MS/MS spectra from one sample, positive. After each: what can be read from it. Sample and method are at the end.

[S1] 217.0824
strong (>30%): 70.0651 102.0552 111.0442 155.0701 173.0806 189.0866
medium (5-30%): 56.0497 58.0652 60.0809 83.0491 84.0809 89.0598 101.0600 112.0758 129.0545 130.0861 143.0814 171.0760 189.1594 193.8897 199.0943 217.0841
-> C8H13N2O5+; most likely C8H12N2O5 as [M+H]+. No structure assigned. Likely class: Carboxylic acids and derivatives. It comes off at 57 s.
Annotated peaks: 217.0841 C8H13N2O5+ (precursor); 189.0866 C7H13N2O4+ loss of CO; 171.0760 C7H11N2O3+ loss of CH2O2; 143.0814 C6H11N2O2+ loss of C2H2O3; 130.0861 C6H12NO2+ loss of C2HNO3; 129.0545 C6H9O3+ loss of C2H4N2O2; 112.0758 C6H10NO+; 111.0442 C6H7O2+; 102.0552 C4H8NO2+; 101.0600 C5H9O2+; 89.0598 C4H9O2+; 84.0809 C5H10N+; 83.0491 C5H7O+; 70.0651 C4H8N+; 60.0809 C3H10N+; 58.0652 C3H8N+; 56.0497 C3H6N+

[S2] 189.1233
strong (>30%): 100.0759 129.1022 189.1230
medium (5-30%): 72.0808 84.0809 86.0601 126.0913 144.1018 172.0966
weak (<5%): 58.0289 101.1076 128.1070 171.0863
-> C8H17N2O3+; most likely C8H16N2O3 as [M+H]+. No structure assigned. It comes off at 59 s.
Structure candidates for C8H16N2O3 [M+H]+, most likely first: N-alpha-acetyllysine, CC(=O)NC(CCCCN)C(=O)O, p=19%; something else, p=81%
Annotated peaks: 189.1230 C8H17N2O3+ (precursor); 172.0966 C8H14NO3+ loss of NH3; 144.1018 C7H14NO2+ loss of CH3NO; 129.1022 C6H13N2O+ loss of C2H4O2; 126.0913 C7H12NO+ loss of CH5NO2; 100.0759 C5H10NO+ loss of C3H7NO2; 86.0601 C4H8NO+; 84.0809 C5H10N+; 72.0808 C4H10N+; 58.0289 C2H4NO+

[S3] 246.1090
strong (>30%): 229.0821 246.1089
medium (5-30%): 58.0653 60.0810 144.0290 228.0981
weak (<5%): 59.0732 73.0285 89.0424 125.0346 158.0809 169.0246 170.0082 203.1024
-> The ion is C9H16N3O5+. It comes off at 53 s.
Annotated peaks: 246.1089 C9H16N3O5+ (precursor); 229.0821 C9H13N2O5+ loss of NH3; 228.0981 C9H14N3O4+ loss of H2O; 203.1024 C8H15N2O4+ loss of HNCO; 169.0246 C6H5N2O4+ loss of C3H11NO; 158.0809 C7H12NO3+ loss of C2H4N2O2; 144.0290 C5H6NO4+; 125.0346 C5H5N2O2+; 60.0810 C3H10N+; 58.0653 C3H8N+

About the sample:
Species named by the depositors: Cyanobacteria
Acquired on: Q Exactive
Study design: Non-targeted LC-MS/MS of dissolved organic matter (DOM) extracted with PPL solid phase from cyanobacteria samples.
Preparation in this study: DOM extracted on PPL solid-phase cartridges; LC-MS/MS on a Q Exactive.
Material: dissolved organic matter PPL extract
Extract: PPL solid phase extraction
Project: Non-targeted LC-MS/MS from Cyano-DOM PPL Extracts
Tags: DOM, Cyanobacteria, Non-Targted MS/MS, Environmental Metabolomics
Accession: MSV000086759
